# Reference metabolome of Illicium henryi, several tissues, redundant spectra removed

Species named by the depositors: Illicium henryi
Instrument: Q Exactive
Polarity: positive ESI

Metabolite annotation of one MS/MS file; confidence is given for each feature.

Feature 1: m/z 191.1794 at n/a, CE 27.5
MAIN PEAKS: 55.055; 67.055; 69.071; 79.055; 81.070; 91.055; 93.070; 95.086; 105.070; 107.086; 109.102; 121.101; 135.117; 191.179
The ion is C14H23+.
Annotated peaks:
  55.055 C4H7+
  67.055 C5H7+
  69.071 C5H9+
  79.055 C6H7+
  81.070 C6H9+
  91.055 C7H7+
  93.070 C7H9+ (C7H14 lost)
  95.086 C7H11+ (C7H12 lost)
  105.070 C8H9+ (C6H14 lost)
  107.086 C8H11+ (C6H12 lost)
  109.102 C8H13+ (C6H10 lost)
  121.101 C9H13+ (C5H10 lost)
  135.117 C10H15+ (C4H8 lost)
  191.179 C14H23+ (precursor)

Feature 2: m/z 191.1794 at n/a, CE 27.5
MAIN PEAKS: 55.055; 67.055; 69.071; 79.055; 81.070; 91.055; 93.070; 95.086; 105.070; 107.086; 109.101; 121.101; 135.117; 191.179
The ion is C14H23+.
Annotated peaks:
  55.055 C4H7+
  67.055 C5H7+
  69.071 C5H9+
  79.055 C6H7+
  81.070 C6H9+
  91.055 C7H7+
  93.070 C7H9+ (C7H14 lost)
  95.086 C7H11+ (C7H12 lost)
  105.070 C8H9+ (C6H14 lost)
  107.086 C8H11+ (C6H12 lost)
  109.101 C8H13+ (C6H10 lost)
  121.101 C9H13+ (C5H10 lost)
  135.117 C10H15+ (C4H8 lost)
  191.179 C14H23+ (precursor)

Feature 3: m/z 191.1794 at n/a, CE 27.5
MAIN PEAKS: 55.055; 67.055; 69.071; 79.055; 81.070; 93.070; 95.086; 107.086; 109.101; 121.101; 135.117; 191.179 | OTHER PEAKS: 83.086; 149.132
The ion is C14H23+.
Annotated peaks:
  55.055 C4H7+
  67.055 C5H7+
  69.071 C5H9+
  79.055 C6H7+
  81.070 C6H9+
  83.086 C6H11+
  93.070 C7H9+ (C7H14 lost)
  95.086 C7H11+ (C7H12 lost)
  107.086 C8H11+ (C6H12 lost)
  109.101 C8H13+ (C6H10 lost)
  121.101 C9H13+ (C5H10 lost)
  135.117 C10H15+ (C4H8 lost)
  149.132 C11H17+ (C3H6 lost)
  191.179 C14H23+ (precursor)

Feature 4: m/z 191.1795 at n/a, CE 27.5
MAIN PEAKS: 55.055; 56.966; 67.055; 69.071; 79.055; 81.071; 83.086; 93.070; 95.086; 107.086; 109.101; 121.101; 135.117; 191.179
The ion is C14H23+.
Annotated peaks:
  55.055 C4H7+
  67.055 C5H7+
  69.071 C5H9+
  79.055 C6H7+
  81.071 C6H9+
  83.086 C6H11+
  93.070 C7H9+ (C7H14 lost)
  95.086 C7H11+ (C7H12 lost)
  107.086 C8H11+ (C6H12 lost)
  109.101 C8H13+ (C6H10 lost)
  121.101 C9H13+ (C5H10 lost)
  135.117 C10H15+ (C4H8 lost)
  191.179 C14H23+ (precursor)

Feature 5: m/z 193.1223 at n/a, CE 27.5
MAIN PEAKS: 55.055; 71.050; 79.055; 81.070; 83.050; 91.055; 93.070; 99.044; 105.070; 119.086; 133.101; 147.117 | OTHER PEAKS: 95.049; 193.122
The ion is C12H17O2+.
Chance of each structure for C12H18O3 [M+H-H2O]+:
  0.09 Polisin B, CC1=CCC(C2(C)CCC(=O)O2)CC1O
  0.03 Jasmonic acid, CCC=CCC1C(=O)CCC1CC(=O)O
  0.88 something else
Annotated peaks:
  55.055 C4H7+
  71.050 C4H7O+
  79.055 C6H7+
  81.070 C6H9+
  83.050 C5H7O+
  91.055 C7H7+
  93.070 C7H9+
  95.049 C6H7O+ (C6H10O lost)
  99.044 C5H7O2+ (C7H10 lost)
  105.070 C8H9+ (C4H8O2 lost)
  119.086 C9H11+ (C3H6O2 lost)
  133.101 C10H13+ (C2H4O2 lost)
  147.117 C11H15+ (CH2O2 lost)
  193.122 C12H17O2+ (precursor)

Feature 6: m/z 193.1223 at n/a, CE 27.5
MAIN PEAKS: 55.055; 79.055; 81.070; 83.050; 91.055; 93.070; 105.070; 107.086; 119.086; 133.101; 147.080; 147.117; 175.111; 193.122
The ion is C12H17O2+.
Annotated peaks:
  55.055 C4H7+
  79.055 C6H7+
  81.070 C6H9+
  83.050 C5H7O+
  91.055 C7H7+
  93.070 C7H9+
  105.070 C8H9+ (C4H8O2 lost)
  107.086 C8H11+ (C4H6O2 lost)
  119.086 C9H11+ (C3H6O2 lost)
  133.101 C10H13+ (C2H4O2 lost)
  147.080 C10H11O+ (C2H6O lost)
  147.117 C11H15+ (CH2O2 lost)
  175.111 C12H15O+ (H2O lost)
  193.122 C12H17O2+ (precursor)

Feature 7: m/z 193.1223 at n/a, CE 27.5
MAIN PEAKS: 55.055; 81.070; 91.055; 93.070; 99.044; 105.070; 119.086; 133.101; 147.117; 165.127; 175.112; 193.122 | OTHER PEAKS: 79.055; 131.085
The ion is C12H17O2+.
Annotated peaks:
  55.055 C4H7+
  79.055 C6H7+
  81.070 C6H9+
  91.055 C7H7+
  93.070 C7H9+
  99.044 C5H7O2+ (C7H10 lost)
  105.070 C8H9+ (C4H8O2 lost)
  119.086 C9H11+ (C3H6O2 lost)
  131.085 C10H11+ (C2H6O2 lost)
  133.101 C10H13+ (C2H4O2 lost)
  147.117 C11H15+ (CH2O2 lost)
  165.127 C11H17O+ (CO lost)
  175.112 C12H15O+ (H2O lost)
  193.122 C12H17O2+ (precursor)

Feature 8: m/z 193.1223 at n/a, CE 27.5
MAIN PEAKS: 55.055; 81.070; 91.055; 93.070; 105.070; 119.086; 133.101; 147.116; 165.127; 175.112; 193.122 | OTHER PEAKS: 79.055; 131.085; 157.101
The ion is C12H17O2+.
Annotated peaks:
  55.055 C4H7+
  79.055 C6H7+
  81.070 C6H9+
  91.055 C7H7+
  93.070 C7H9+
  105.070 C8H9+ (C4H8O2 lost)
  119.086 C9H11+ (C3H6O2 lost)
  131.085 C10H11+ (C2H6O2 lost)
  133.101 C10H13+ (C2H4O2 lost)
  147.116 C11H15+ (CH2O2 lost)
  157.101 C12H13+ (2 H2O lost)
  175.112 C12H15O+ (H2O lost)
  193.122 C12H17O2+ (precursor)

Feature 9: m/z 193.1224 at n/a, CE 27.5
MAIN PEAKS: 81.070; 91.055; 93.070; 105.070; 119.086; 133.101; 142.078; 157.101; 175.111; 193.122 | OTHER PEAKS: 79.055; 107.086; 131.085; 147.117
The ion is C12H17O2+.
Annotated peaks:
  79.055 C6H7+
  81.070 C6H9+
  91.055 C7H7+
  93.070 C7H9+
  105.070 C8H9+ (C4H8O2 lost)
  107.086 C8H11+ (C4H6O2 lost)
  119.086 C9H11+ (C3H6O2 lost)
  131.085 C10H11+ (C2H6O2 lost)
  133.101 C10H13+ (C2H4O2 lost)
  142.078 C11H10+•
  147.117 C11H15+ (CH2O2 lost)
  157.101 C12H13+ (2 H2O lost)
  175.111 C12H15O+ (H2O lost)
  193.122 C12H17O2+ (precursor)

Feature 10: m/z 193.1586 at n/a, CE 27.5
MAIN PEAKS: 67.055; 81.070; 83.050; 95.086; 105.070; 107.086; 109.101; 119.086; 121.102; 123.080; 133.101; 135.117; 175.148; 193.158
The ion is C13H21O+.
Chance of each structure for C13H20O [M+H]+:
  0.12 Ionone, CC(=O)C=CC1C(C)=CCCC1(C)C
  0.88 something else
Annotated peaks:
  67.055 C5H7+
  81.070 C6H9+
  83.050 C5H7O+
  95.086 C7H11+ (C6H10O lost)
  105.070 C8H9+ (C5H12O lost)
  107.086 C8H11+ (C5H10O lost)
  109.101 C8H13+ (C5H8O lost)
  119.086 C9H11+ (C4H10O lost)
  121.102 C9H13+ (C4H8O lost)
  123.080 C8H11O+ (C5H10 lost)
  133.101 C10H13+ (C3H8O lost)
  135.117 C10H15+ (C3H6O lost)
  175.148 C13H19+ (H2O lost)
  193.158 C13H21O+ (precursor)

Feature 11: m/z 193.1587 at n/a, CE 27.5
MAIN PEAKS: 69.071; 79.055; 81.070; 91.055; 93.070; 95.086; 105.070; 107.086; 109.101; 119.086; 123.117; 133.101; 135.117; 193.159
The ion is C13H21O+.
Annotated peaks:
  69.071 C5H9+
  79.055 C6H7+
  81.070 C6H9+
  91.055 C7H7+
  93.070 C7H9+
  95.086 C7H11+ (C6H10O lost)
  105.070 C8H9+ (C5H12O lost)
  107.086 C8H11+ (C5H10O lost)
  109.101 C8H13+ (C5H8O lost)
  119.086 C9H11+ (C4H10O lost)
  123.117 C9H15+ (C4H6O lost)
  133.101 C10H13+ (C3H8O lost)
  135.117 C10H15+ (C3H6O lost)
  193.159 C13H21O+ (precursor)

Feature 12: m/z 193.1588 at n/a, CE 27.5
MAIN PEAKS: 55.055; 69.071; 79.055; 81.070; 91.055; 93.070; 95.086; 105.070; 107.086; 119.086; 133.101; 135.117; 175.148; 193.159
The ion is C13H21O+.
Annotated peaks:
  55.055 C4H7+
  69.071 C5H9+
  79.055 C6H7+
  81.070 C6H9+
  91.055 C7H7+
  93.070 C7H9+
  95.086 C7H11+ (C6H10O lost)
  105.070 C8H9+ (C5H12O lost)
  107.086 C8H11+ (C5H10O lost)
  119.086 C9H11+ (C4H10O lost)
  133.101 C10H13+ (C3H8O lost)
  135.117 C10H15+ (C3H6O lost)
  175.148 C13H19+ (H2O lost)
  193.159 C13H21O+ (precursor)

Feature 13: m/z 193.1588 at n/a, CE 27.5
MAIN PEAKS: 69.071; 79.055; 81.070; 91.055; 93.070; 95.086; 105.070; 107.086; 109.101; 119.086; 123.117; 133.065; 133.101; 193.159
Likely formula C13H20O ([M+H]+, ion C13H21O+).
Chance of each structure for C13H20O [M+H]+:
  0.17 Ionone, CC(=O)C=CC1C(C)=CCCC1(C)C
  0.06 pseudoionone, CC(=O)C=CC=C(C)CCC=C(C)C
  0.77 something else
Annotated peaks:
  69.071 C5H9+
  79.055 C6H7+
  81.070 C6H9+
  91.055 C7H7+
  93.070 C7H9+
  95.086 C7H11+ (C6H10O lost)
  105.070 C8H9+ (C5H12O lost)
  107.086 C8H11+ (C5H10O lost)
  109.101 C8H13+ (C5H8O lost)
  119.086 C9H11+ (C4H10O lost)
  123.117 C9H15+ (C4H6O lost)
  133.101 C10H13+ (C3H8O lost)
  193.159 C13H21O+ (precursor)

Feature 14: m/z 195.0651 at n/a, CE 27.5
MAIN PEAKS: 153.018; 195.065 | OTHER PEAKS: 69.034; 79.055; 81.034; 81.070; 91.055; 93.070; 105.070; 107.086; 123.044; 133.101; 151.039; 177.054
The ion is C10H11O4+.
Annotated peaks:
  69.034 C4H5O+
  79.055 C6H7+
  81.034 C5H5O+
  81.070 C6H9+
  91.055 C7H7+
  93.070 C7H9+
  105.070 C8H9+ (C2H2O4 lost)
  107.086 C8H11+ (C2O4 lost)
  123.044 C7H7O2+ (C3H4O2 lost)
  151.039 C8H7O3+ (C2H4O lost)
  153.018 C7H5O4+ (C3H6 lost)
  177.054 C10H9O3+ (H2O lost)
  195.065 C10H11O4+ (precursor)

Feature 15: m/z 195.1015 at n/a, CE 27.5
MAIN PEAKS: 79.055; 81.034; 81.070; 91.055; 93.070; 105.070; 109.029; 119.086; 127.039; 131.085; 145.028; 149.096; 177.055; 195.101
Likely formula C11H14O3 ([M+H]+, ion C11H15O3+).
Annotated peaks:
  79.055 C6H7+
  81.034 C5H5O+
  81.070 C6H9+
  91.055 C7H7+
  93.070 C7H9+
  105.070 C8H9+ (C3H6O3 lost)
  109.029 C6H5O2+ (C5H10O lost)
  119.086 C9H11+ (C2H4O3 lost)
  127.039 C6H7O3+ (C5H8 lost)
  131.085 C10H11+ (CH2O2 + H2O lost)
  149.096 C10H13O+ (CH2O2 lost)
  195.101 C11H15O3+ (precursor)

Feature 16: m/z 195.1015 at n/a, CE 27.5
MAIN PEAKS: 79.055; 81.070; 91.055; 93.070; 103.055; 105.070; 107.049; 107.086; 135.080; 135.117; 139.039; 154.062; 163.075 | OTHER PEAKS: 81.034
Likely formula C11H14O3 ([M+H]+, ion C11H15O3+).
Chance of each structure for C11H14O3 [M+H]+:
  0.47 Methoxyeugenol, C=CCc1cc(OC)c(O)c(OC)c1
  0.53 something else
Annotated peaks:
  79.055 C6H7+
  81.034 C5H5O+
  81.070 C6H9+
  91.055 C7H7+
  93.070 C7H9+
  103.055 C8H7+ (C3H8O3 lost)
  105.070 C8H9+ (C3H6O3 lost)
  107.049 C7H7O+ (C4H8O2 lost)
  107.086 C8H11+ (C3H4O3 lost)
  135.080 C9H11O+ (C2H4O2 lost)
  139.039 C7H7O3+ (C4H8 lost)
  154.062 C8H10O3+•
  163.075 C10H11O2+ (CH4O lost)

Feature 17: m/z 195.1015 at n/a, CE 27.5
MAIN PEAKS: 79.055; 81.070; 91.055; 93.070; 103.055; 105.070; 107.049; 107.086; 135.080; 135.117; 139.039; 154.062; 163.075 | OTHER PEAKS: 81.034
Likely formula C11H14O3 ([M+H]+, ion C11H15O3+).
Chance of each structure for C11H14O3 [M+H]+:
  0.47 Methoxyeugenol, C=CCc1cc(OC)c(O)c(OC)c1
  0.53 something else
Annotated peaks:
  79.055 C6H7+
  81.034 C5H5O+
  81.070 C6H9+
  91.055 C7H7+
  93.070 C7H9+
  103.055 C8H7+ (C3H8O3 lost)
  105.070 C8H9+ (C3H6O3 lost)
  107.049 C7H7O+ (C4H8O2 lost)
  107.086 C8H11+ (C3H4O3 lost)
  135.080 C9H11O+ (C2H4O2 lost)
  139.039 C7H7O3+ (C4H8 lost)
  154.062 C8H10O3+•
  163.075 C10H11O2+ (CH4O lost)

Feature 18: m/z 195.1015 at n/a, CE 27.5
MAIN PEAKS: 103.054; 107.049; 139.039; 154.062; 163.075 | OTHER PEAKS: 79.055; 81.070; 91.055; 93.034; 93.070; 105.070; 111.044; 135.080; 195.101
Likely formula C11H14O3 ([M+H]+, ion C11H15O3+).
Chance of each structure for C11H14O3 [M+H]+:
  0.49 Methoxyeugenol, C=CCc1cc(OC)c(O)c(OC)c1
  0.51 something else
Annotated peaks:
  79.055 C6H7+
  81.070 C6H9+
  91.055 C7H7+
  93.034 C6H5O+
  93.070 C7H9+
  103.054 C8H7+ (C3H8O3 lost)
  105.070 C8H9+ (C3H6O3 lost)
  107.049 C7H7O+ (C4H8O2 lost)
  111.044 C6H7O2+ (C5H8O lost)
  135.080 C9H11O+ (C2H4O2 lost)
  139.039 C7H7O3+ (C4H8 lost)
  154.062 C8H10O3+•
  163.075 C10H11O2+ (CH4O lost)
  195.101 C11H15O3+ (precursor)

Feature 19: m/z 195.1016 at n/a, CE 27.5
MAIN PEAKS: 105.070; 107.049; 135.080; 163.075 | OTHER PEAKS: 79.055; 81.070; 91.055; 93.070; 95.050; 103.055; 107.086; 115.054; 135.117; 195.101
Likely formula C11H14O3 ([M+H]+, ion C11H15O3+).
Chance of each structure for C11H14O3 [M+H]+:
  0.32 2,6-Dimethoxy-4-(1-propenyl)phenol, CC=Cc1cc(OC)c(O)c(OC)c1
  0.04 2,4-dimethoxy-6-[(E)-prop-1-enyl]phenol, CC=Cc1cc(OC)cc(OC)c1O
  0.64 something else
Annotated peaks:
  79.055 C6H7+
  81.070 C6H9+
  91.055 C7H7+
  93.070 C7H9+
  95.050 C6H7O+
  103.055 C8H7+ (C3H8O3 lost)
  105.070 C8H9+ (C3H6O3 lost)
  107.049 C7H7O+ (C4H8O2 lost)
  107.086 C8H11+ (C3H4O3 lost)
  115.054 C9H7+ (C2H8O3 lost)
  135.080 C9H11O+ (C2H4O2 lost)
  163.075 C10H11O2+ (CH4O lost)
  195.101 C11H15O3+ (precursor)

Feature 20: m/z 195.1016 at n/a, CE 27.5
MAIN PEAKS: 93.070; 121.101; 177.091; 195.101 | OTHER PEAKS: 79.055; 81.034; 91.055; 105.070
The ion is C11H15O3+.
Annotated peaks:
  79.055 C6H7+
  81.034 C5H5O+
  91.055 C7H7+
  93.070 C7H9+
  105.070 C8H9+ (C3H6O3 lost)
  121.101 C9H13+ (C2H2O3 lost)
  177.091 C11H13O2+ (H2O lost)
  195.101 C11H15O3+ (precursor)

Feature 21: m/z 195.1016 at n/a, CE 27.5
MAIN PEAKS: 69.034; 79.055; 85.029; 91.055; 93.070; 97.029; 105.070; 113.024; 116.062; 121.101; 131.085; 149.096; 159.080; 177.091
The ion is C11H15O3+.
Annotated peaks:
  69.034 C4H5O+
  79.055 C6H7+
  85.029 C4H5O2+
  91.055 C7H7+
  93.070 C7H9+
  97.029 C5H5O2+ (C6H10O lost)
  105.070 C8H9+ (C3H6O3 lost)
  113.024 C5H5O3+ (C6H10 lost)
  116.062 C9H8+•
  121.101 C9H13+ (C2H2O3 lost)
  131.085 C10H11+ (CH2O2 + H2O lost)
  149.096 C10H13O+ (CH2O2 lost)
  159.080 C11H11O+ (2 H2O lost)
  177.091 C11H13O2+ (H2O lost)

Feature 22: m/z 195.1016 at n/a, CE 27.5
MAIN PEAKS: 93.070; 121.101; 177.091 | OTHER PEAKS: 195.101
The ion is C11H15O3+.
Annotated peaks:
  93.070 C7H9+
  121.101 C9H13+ (C2H2O3 lost)
  177.091 C11H13O2+ (H2O lost)
  195.101 C11H15O3+ (precursor)

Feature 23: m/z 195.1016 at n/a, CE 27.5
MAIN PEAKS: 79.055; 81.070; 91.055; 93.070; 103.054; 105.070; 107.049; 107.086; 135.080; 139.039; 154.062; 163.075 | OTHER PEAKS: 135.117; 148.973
Likely formula C11H14O3 ([M+H]+, ion C11H15O3+).
Chance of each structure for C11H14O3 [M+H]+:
  0.47 Methoxyeugenol, C=CCc1cc(OC)c(O)c(OC)c1
  0.53 something else
Annotated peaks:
  79.055 C6H7+
  81.070 C6H9+
  91.055 C7H7+
  93.070 C7H9+
  103.054 C8H7+ (C3H8O3 lost)
  105.070 C8H9+ (C3H6O3 lost)
  107.049 C7H7O+ (C4H8O2 lost)
  107.086 C8H11+ (C3H4O3 lost)
  135.080 C9H11O+ (C2H4O2 lost)
  139.039 C7H7O3+ (C4H8 lost)
  154.062 C8H10O3+•
  163.075 C10H11O2+ (CH4O lost)

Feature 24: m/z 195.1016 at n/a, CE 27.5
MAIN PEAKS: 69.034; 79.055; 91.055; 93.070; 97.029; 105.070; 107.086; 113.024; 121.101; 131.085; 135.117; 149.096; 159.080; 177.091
The ion is C11H15O3+.
Annotated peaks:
  69.034 C4H5O+
  79.055 C6H7+
  91.055 C7H7+
  93.070 C7H9+
  97.029 C5H5O2+ (C6H10O lost)
  105.070 C8H9+ (C3H6O3 lost)
  107.086 C8H11+ (C3H4O3 lost)
  113.024 C5H5O3+ (C6H10 lost)
  121.101 C9H13+ (C2H2O3 lost)
  131.085 C10H11+ (CH2O2 + H2O lost)
  149.096 C10H13O+ (CH2O2 lost)
  159.080 C11H11O+ (2 H2O lost)
  177.091 C11H13O2+ (H2O lost)

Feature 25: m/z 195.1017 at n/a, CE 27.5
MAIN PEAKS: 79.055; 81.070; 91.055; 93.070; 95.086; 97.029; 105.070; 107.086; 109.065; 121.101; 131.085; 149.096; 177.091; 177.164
The ion is C11H15O3+.
Annotated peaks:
  79.055 C6H7+
  81.070 C6H9+
  91.055 C7H7+
  93.070 C7H9+
  95.086 C7H11+
  97.029 C5H5O2+ (C6H10O lost)
  105.070 C8H9+ (C3H6O3 lost)
  107.086 C8H11+ (C3H4O3 lost)
  109.065 C7H9O+ (C4H6O2 lost)
  121.101 C9H13+ (C2H2O3 lost)
  131.085 C10H11+ (CH2O2 + H2O lost)
  149.096 C10H13O+ (CH2O2 lost)
  177.091 C11H13O2+ (H2O lost)

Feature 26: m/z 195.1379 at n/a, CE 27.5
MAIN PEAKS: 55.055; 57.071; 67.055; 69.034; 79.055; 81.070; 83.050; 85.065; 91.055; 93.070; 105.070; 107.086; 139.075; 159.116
The ion is C12H19O2+.
Annotated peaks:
  55.055 C4H7+
  57.071 C4H9+
  67.055 C5H7+
  69.034 C4H5O+
  79.055 C6H7+
  81.070 C6H9+
  83.050 C5H7O+
  85.065 C5H9O+
  91.055 C7H7+
  93.070 C7H9+
  105.070 C8H9+ (C4H10O2 lost)
  107.086 C8H11+ (C4H8O2 lost)
  139.075 C8H11O2+ (C4H8 lost)
  159.116 C12H15+ (2 H2O lost)

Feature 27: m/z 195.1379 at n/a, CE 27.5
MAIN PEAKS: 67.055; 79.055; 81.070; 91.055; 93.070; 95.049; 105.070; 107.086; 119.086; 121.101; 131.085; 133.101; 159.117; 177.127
The ion is C12H19O2+.
Annotated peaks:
  67.055 C5H7+
  79.055 C6H7+
  81.070 C6H9+
  91.055 C7H7+
  93.070 C7H9+
  95.049 C6H7O+
  105.070 C8H9+ (C4H10O2 lost)
  107.086 C8H11+ (C4H8O2 lost)
  119.086 C9H11+ (C3H8O2 lost)
  121.101 C9H13+ (C3H6O2 lost)
  131.085 C10H11+ (C2H8O2 lost)
  133.101 C10H13+ (C2H6O2 lost)
  159.117 C12H15+ (2 H2O lost)
  177.127 C12H17O+ (H2O lost)

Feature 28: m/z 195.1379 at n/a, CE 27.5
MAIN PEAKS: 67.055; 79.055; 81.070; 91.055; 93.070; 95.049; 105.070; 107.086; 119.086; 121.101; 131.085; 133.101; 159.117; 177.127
The ion is C12H19O2+.
Annotated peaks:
  67.055 C5H7+
  79.055 C6H7+
  81.070 C6H9+
  91.055 C7H7+
  93.070 C7H9+
  95.049 C6H7O+
  105.070 C8H9+ (C4H10O2 lost)
  107.086 C8H11+ (C4H8O2 lost)
  119.086 C9H11+ (C3H8O2 lost)
  121.101 C9H13+ (C3H6O2 lost)
  131.085 C10H11+ (C2H8O2 lost)
  133.101 C10H13+ (C2H6O2 lost)
  159.117 C12H15+ (2 H2O lost)
  177.127 C12H17O+ (H2O lost)

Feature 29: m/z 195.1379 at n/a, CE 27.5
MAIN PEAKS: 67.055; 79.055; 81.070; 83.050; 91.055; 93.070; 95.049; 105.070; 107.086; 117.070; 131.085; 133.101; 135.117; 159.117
The ion is C12H19O2+.
Annotated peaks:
  67.055 C5H7+
  79.055 C6H7+
  81.070 C6H9+
  83.050 C5H7O+
  91.055 C7H7+
  93.070 C7H9+
  95.049 C6H7O+
  105.070 C8H9+ (C4H10O2 lost)
  107.086 C8H11+ (C4H8O2 lost)
  117.070 C9H9+ (C3H10O2 lost)
  131.085 C10H11+ (C2H8O2 lost)
  133.101 C10H13+ (C2H6O2 lost)
  135.117 C10H15+ (C2H4O2 lost)
  159.117 C12H15+ (2 H2O lost)

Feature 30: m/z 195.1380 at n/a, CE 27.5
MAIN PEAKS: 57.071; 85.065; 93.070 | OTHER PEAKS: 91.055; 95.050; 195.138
The ion is C12H19O2+.
Annotated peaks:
  57.071 C4H9+
  85.065 C5H9O+
  91.055 C7H7+
  93.070 C7H9+
  95.050 C6H7O+
  195.138 C12H19O2+ (precursor)

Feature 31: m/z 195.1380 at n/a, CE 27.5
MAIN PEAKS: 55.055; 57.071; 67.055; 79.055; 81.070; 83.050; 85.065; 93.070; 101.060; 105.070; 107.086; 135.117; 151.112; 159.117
The ion is C12H19O2+.
Annotated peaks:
  55.055 C4H7+
  57.071 C4H9+
  67.055 C5H7+
  79.055 C6H7+
  81.070 C6H9+
  83.050 C5H7O+
  85.065 C5H9O+
  93.070 C7H9+
  101.060 C5H9O2+ (C7H10 lost)
  105.070 C8H9+ (C4H10O2 lost)
  107.086 C8H11+ (C4H8O2 lost)
  135.117 C10H15+ (C2H4O2 lost)
  151.112 C10H15O+ (C2H4O lost)
  159.117 C12H15+ (2 H2O lost)

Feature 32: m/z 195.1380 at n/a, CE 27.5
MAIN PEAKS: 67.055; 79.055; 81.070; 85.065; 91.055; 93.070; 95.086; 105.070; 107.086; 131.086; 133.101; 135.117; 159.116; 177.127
The ion is C12H19O2+.
Annotated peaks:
  67.055 C5H7+
  79.055 C6H7+
  81.070 C6H9+
  85.065 C5H9O+
  91.055 C7H7+
  93.070 C7H9+
  95.086 C7H11+
  105.070 C8H9+ (C4H10O2 lost)
  107.086 C8H11+ (C4H8O2 lost)
  131.086 C10H11+ (C2H8O2 lost)
  133.101 C10H13+ (C2H6O2 lost)
  135.117 C10H15+ (C2H4O2 lost)
  159.116 C12H15+ (2 H2O lost)
  177.127 C12H17O+ (H2O lost)

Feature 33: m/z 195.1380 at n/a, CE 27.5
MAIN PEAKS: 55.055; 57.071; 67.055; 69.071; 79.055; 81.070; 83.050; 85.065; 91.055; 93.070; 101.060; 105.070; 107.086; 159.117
The ion is C12H19O2+.
Annotated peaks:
  55.055 C4H7+
  57.071 C4H9+
  67.055 C5H7+
  69.071 C5H9+
  79.055 C6H7+
  81.070 C6H9+
  83.050 C5H7O+
  85.065 C5H9O+
  91.055 C7H7+
  93.070 C7H9+
  101.060 C5H9O2+ (C7H10 lost)
  105.070 C8H9+ (C4H10O2 lost)
  107.086 C8H11+ (C4H8O2 lost)
  159.117 C12H15+ (2 H2O lost)
